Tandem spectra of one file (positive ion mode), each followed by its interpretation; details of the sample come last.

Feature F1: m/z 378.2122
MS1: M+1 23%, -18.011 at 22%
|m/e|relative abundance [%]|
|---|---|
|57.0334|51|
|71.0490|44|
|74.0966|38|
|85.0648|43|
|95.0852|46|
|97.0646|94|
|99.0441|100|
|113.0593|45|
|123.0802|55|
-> The ion is C17H32NO8+. tR 299 s. CE 30.
Annotated peaks: 57.0334: C3H5O+ | 71.0490: C4H7O+ | 85.0648: C5H9O+ | 95.0852: C7H11+ | 97.0646: C6H9O+ | 99.0441: C5H7O2+ | 113.0593: C6H9O2+ | 123.0802: C8H11O+

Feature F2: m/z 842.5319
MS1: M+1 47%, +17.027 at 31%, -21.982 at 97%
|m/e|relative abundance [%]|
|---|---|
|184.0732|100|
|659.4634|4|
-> The ion is C46H78NNaO9P+. Class: Glycerophospholipids. This ion alone may not settle the call. tR 299 s. CE 30.

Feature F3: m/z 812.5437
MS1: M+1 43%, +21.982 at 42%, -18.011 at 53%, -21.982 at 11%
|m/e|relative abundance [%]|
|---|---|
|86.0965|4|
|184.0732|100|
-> The ion is C44H79NO10P+. Class: Glycerophospholipids. tR 299 s. CE 30.
Annotated peaks: 86.0965: C5H12N+ | 184.0732: C5H15NO4P+

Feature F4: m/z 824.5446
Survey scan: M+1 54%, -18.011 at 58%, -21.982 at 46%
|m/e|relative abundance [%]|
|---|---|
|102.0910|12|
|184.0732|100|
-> The ion is C45H79NO10P+. tR 299 s. CE 30.
Annotated peaks: 102.0910: C5H12NO+ | 184.0732: C5H15NO4P+

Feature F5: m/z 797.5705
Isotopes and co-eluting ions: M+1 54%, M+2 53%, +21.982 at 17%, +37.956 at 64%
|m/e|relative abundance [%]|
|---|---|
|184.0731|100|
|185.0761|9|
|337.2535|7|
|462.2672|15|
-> No annotation. tR 300 s. CE 30.

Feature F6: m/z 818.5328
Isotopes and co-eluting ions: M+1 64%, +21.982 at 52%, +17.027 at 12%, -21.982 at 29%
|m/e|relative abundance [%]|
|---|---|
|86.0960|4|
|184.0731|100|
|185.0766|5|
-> [M+H]+ of PC 38:8;O, C46H76NO9P. tR 300 s. CE 30.
Annotated peaks: 86.0960: C5H12N+ | 184.0731: C5H15NO4P+

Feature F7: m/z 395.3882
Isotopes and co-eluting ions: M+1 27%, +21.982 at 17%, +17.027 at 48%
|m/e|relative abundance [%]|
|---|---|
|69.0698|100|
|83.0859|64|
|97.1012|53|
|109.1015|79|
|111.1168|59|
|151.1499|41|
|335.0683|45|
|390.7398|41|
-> The ion is C26H51O2+. tR 300 s. CE 30.
Annotated peaks: 69.0698: C5H9+ | 83.0859: C6H11+ | 97.1012: C7H13+ | 109.1015: C8H13+ | 111.1168: C8H15+

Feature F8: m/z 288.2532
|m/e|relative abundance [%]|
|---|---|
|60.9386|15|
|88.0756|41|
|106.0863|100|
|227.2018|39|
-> [M+H]+ of C16H33NO3: Lauryl diethanolamide, CCCCCCCCCCCC(=O)N(CCO)CCO, or an isomer much like it. Class: Fatty Acyls. tR 300 s. CE 30.
Structure candidates for C16H33NO3 [M+H]+, most likely first: 0.16 Lauryl diethanolamide, CCCCCCCCCCCC(=O)N(CCO)CCO | 0.84 none of these
Annotated peaks: 88.0756: C4H10NO+ | 106.0863: C4H12NO2+

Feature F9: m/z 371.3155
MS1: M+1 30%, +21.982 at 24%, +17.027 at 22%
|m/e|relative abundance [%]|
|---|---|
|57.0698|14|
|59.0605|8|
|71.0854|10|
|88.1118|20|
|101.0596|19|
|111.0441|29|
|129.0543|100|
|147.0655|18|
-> Di(2-ethylhexyl) adipate, C22H42O4, [M+H]+, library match (level 2). SMILES C(CC)(CCCC)COC(=O)CCCCC(=O)OCC(CC)CCCC. (Fatty Acyls). tR 301 s. CE 30.
Annotated peaks: 57.0698: C4H9+ (piece *CCCC) | 71.0854: C5H11+ | 101.0596: C5H9O2+ | 111.0441: C6H7O2+ | 129.0543: C6H9O3+ | 147.0655: C6H11O4+

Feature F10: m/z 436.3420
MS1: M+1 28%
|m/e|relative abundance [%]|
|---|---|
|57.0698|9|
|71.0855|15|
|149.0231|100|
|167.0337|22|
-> Likely formula C26H42O4 ([M+NH4]+, ion C26H46NO4+). tR 302 s. CE 30.
Annotated peaks: 57.0698: C4H9+ | 71.0855: C5H11+ | 149.0231: C8H5O3+ | 167.0337: C8H7O4+

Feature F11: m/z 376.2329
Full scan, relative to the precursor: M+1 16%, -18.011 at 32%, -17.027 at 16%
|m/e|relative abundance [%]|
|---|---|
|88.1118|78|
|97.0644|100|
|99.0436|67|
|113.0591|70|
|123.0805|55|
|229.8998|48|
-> Ion formula probably C18H34NO7+. tR 302 s. CE 30.
Annotated peaks: 88.1118: C5H14N+ | 97.0644: C6H9O+ | 99.0436: C5H7O2+ | 113.0591: C6H9O2+ | 123.0805: C8H11O+

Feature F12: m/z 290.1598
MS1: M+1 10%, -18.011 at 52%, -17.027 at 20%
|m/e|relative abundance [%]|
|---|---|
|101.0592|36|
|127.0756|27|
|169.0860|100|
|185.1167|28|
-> The ion is C13H24NO6+. tR 302 s. CE 30.
Annotated peaks: 101.0592: C5H9O2+ | 127.0756: C7H11O2+ | 169.0860: C9H13O3+ | 185.1167: C10H17O3+

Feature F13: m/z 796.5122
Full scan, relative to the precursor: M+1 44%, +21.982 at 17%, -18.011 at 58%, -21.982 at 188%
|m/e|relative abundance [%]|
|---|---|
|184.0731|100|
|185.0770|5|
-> The ion is C43H75NO10P+. Class: Glycerophospholipids. tR 302 s. CE 30.
Structure candidates for C43H75NO10P [M]+, most likely first: 0.06 CCCc1cc(C)c(CCCCCCCCC(=O)OCC(COP(=O)(O)OCC[N+](C)(C)C)OC(=O)CCCCCCCCc2oc(CCC)c(C)c2C)o1 (in silico) | 0.05 CCCc1cc(C)c(CCCCCCCCC(=O)OC(COC(=O)CCCCCCCCc2oc(CCC)c(C)c2C)COP(=O)(O)OCC[N+](C)(C)C)o1 (in silico) | 0.89 none of these
Annotated peaks: 184.0731: C5H15NO4P+

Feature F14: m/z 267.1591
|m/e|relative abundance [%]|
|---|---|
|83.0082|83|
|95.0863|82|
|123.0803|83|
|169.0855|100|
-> The ion is C15H23O4+. tR 303 s. CE 30.
Structure candidates for C15H22O4 [M+H]+, most likely first: 0.30 CCC(C)(C)C(=O)OC1C2CC3C1OC(=O)C3(C)C2 | 0.06 Trichodermarin A, CC1=CC23OC4CC(O)C(C)(C4(CO)O2)C3(C)CC1 | 0.04 dicyclopropyl cycloheptane-1,1-dicarboxylate, O=C(OC1CC1)C1(C(=O)OC2CC2)CCCCCC1 | 0.60 none of these
Annotated peaks: 95.0863: C7H11+ | 123.0803: C8H11O+ | 169.0855: C9H13O3+ (C6H10O lost)

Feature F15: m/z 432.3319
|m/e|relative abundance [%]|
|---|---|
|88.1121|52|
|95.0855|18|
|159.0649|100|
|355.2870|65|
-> The ion is C23H46NO6+. tR 304 s. CE 30.
Annotated peaks: 95.0855: C7H11+ | 159.0649: C7H11O4+

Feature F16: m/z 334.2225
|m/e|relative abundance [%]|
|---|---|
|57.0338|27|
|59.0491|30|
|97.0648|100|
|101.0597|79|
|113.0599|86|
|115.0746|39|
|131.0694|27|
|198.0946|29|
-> The ion is C16H32NO6+. tR 304 s. CE 30.
Annotated peaks: 57.0338: C3H5O+ | 59.0491: C3H7O+ | 97.0648: C6H9O+ | 101.0597: C5H9O2+ | 113.0599: C6H9O2+ | 115.0746: C6H11O2+ | 131.0694: C6H11O3+

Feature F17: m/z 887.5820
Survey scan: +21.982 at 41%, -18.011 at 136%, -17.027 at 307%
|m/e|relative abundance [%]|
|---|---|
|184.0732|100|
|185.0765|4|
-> No annotation. tR 304 s. CE 30.

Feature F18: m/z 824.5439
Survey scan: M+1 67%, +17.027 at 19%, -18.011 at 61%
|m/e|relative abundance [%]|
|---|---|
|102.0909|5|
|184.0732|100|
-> The ion is C45H79NO10P+. tR 305 s. CE 30.
Annotated peaks: 102.0909: C5H12NO+ | 184.0732: C5H15NO4P+

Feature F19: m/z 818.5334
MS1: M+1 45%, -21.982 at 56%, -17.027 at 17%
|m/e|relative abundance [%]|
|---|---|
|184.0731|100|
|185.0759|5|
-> [M+H]+ of PC 38:8;O, C46H76NO9P. tR 306 s. CE 30.
Annotated peaks: 184.0731: C5H15NO4P+

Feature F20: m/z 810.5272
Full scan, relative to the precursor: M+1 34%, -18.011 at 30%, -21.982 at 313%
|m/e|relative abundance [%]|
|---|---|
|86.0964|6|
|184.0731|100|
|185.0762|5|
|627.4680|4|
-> The ion is C42H78NNaO10P+. Class: Glycerophospholipids. This ion alone may not settle the call. tR 306 s. CE 30.
Annotated peaks: 86.0964: C5H12N+

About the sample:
Organism: Caenorhabditis elegans
Acquired on: Thermo Orbitrap ID-X Tribrid
This injection: medium: NGM plates with OP50, 51 mM NaCl; material: whole worms (day 1 adults); time: day 1 adult; method: positive mode lipidomics, C18; genotype: osm-8(dr170) ptr-23(dr180) double mutant; chromatography: Reversed phase; Thermo Accucore Vanquish C18+ UHPLC (100 x 2.1mm, 1.5um)
Project: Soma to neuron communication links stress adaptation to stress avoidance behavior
